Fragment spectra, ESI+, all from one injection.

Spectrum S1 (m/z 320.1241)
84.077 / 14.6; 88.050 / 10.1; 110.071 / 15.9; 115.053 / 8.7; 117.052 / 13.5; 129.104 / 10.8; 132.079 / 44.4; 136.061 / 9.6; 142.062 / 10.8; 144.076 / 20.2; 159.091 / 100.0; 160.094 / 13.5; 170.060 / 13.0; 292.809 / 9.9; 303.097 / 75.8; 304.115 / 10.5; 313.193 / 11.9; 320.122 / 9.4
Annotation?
C15H18N3O5+; most likely C15H17N3O5 as [M+H]+. No structure assigned. Class: Carboxylic acids and derivatives. Confidence 0.96. Retention time: 0.7 min.
Peak formulas, by exact mass: 110.071: C5H8N3+; 115.053: C9H7+; 132.079: C9H10N+; 144.076: C5H10N3O2+; 159.091: C10H11N2+; 170.060: C11H8NO+; 303.097: C15H15N2O5+; 320.122: C15H18N3O5+ (precursor)
Candidates for C15H17N3O5 [M+H]+, with the chance of each: Tryptophyl-Aspartate, NC(Cc1c[nH]c2ccccc12)C(=O)NC(CC(=O)O)C(=O)O 38%; CC(NC(=O)C(N)Cc1c[nH]c2ccccc12)(C(=O)O)C(=O)O (in silico) 5%; not listed 57%

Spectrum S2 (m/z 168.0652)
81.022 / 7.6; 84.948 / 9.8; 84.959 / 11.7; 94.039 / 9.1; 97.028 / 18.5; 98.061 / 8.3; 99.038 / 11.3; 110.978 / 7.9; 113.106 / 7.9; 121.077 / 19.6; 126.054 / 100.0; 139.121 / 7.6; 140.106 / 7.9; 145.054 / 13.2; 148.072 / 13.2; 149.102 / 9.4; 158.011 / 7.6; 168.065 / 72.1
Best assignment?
C8H10NO3+; most likely C8H9NO3 as [M+H]+. No structure assigned. Confidence 0.94. Retention time: 1.8 min.
Peak formulas, by exact mass: 97.028: C5H5O2+; 98.061: C5H8NO+; 126.054: C6H8NO2+; 168.065: C8H10NO3+ (precursor)

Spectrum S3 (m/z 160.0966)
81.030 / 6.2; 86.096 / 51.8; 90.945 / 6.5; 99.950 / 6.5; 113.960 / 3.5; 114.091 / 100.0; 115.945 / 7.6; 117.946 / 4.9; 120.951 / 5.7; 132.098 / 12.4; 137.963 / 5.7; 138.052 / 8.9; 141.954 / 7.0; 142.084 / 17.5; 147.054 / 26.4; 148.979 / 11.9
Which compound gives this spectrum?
C7H14NO3+; most likely C7H13NO3 as [M+H]+. No structure assigned. Confidence 0.94. Retention time: 2.1 min.
Peak formulas, by exact mass: 86.096: C5H12N+; 114.091: C6H12NO+

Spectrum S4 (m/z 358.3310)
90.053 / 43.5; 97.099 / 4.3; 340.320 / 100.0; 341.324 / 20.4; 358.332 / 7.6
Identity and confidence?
C21H44NO3+; most likely C21H43NO3 as [M+H]+. No structure assigned. Class: Carboxylic acids and derivatives. Confidence 0.97. Retention time: 4.1 min.
Peak formulas, by exact mass: 90.053: C3H8NO2+; 340.320: C21H42NO2+; 358.332: C21H44NO3+ (precursor)

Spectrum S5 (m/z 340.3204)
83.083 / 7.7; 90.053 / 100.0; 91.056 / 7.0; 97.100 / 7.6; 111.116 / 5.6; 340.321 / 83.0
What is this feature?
C21H42NO2+; most likely C21H41NO2 as [M+H]+. No structure assigned. Confidence 0.99. Retention time: 5.2 min.
Peak formulas, by exact mass: 90.053: C3H8NO2+; 97.100: C7H13+; 111.116: C8H15+; 340.321: C21H42NO2+ (precursor)
Candidates for C21H41NO2 [M+H]+, with the chance of each: [(Z)-octadec-9-enyl] (2S)-2-aminopropanoate, CCCCCCCCC=CCCCCCCCCOC(=O)C(C)N 9%; [(Z)-octadec-9-enyl] 2-(methylamino)acetate, CCCCCCCCC=CCCCCCCCCOC(=O)CNC 5%; not listed 86%

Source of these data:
Source given for the study: Homo sapiens
Instrument: maXis
Strain: Bifidobacterium sp. MSTE12
Material: culture supernatant
Extract: SPE, 100% methanol elution
Medium: reinforced clostridial medium
Method: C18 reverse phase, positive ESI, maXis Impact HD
Setting: anaerobic
Dataset: HMP cultures full set
